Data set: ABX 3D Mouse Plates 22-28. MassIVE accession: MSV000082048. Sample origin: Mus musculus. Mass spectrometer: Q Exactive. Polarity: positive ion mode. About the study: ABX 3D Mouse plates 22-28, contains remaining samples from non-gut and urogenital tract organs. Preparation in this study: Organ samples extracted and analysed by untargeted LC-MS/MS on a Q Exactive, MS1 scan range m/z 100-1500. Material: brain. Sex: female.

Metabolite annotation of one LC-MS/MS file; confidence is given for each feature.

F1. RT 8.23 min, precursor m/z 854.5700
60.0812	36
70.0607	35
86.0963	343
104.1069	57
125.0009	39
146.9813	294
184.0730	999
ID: Lipid PC 42:10 (C50H80NO8P, [M+H]+); chains and positions are not fixed.
Assigned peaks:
86.0963 = C5H12N+
104.1069 = C5H14NO+
184.0730 = C5H15NO4P+

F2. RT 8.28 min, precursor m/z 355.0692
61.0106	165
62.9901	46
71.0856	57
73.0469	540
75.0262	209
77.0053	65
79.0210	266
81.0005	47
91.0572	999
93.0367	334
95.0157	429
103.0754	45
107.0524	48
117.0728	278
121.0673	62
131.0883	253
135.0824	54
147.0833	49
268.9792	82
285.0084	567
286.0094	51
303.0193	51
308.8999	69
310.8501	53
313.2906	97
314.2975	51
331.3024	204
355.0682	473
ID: Unassigned.

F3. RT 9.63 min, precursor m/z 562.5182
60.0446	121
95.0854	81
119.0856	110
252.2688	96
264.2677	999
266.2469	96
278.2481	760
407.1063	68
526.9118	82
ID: Lipid Cer 36:3;O2 (C36H67NO3, [M+H]+); chains and positions are not fixed.
Assigned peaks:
60.0446 = C2H6NO+
95.0854 = C7H11+
119.0856 = C9H11+
252.2688 = C17H34N+
264.2677 = C18H34N+
266.2469 = C17H32NO+
278.2481 = C18H32NO+

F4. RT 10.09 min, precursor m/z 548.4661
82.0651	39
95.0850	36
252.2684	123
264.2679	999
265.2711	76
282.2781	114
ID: Ion formula C34H62NO4+; adduct and structure open.
Assigned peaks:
252.2684 = C17H34N+
264.2679 = C18H34N+
282.2781 = C18H36NO+

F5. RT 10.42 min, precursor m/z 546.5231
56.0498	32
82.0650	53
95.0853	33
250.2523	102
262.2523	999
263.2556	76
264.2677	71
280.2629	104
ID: Ion formula C36H68NO2+; adduct and structure open.
Assigned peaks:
82.0650 = C5H8N+
250.2523 = C17H32N+
262.2523 = C18H32N+
264.2677 = C18H34N+
280.2629 = C18H34NO+

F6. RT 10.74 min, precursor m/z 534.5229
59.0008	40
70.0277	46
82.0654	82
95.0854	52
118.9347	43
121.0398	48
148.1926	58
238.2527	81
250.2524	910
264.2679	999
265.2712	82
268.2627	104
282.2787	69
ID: Fragments are those of a ceramide. Mass fits Cer 35:1;O2, C35H69NO3, as [M+H-H2O]+.
Assigned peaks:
70.0277 = C3H4NO+
82.0654 = C5H8N+
95.0854 = C7H11+
238.2527 = C16H32N+
250.2524 = C17H32N+
264.2679 = C18H34N+
268.2627 = C17H34NO+
282.2787 = C18H36NO+
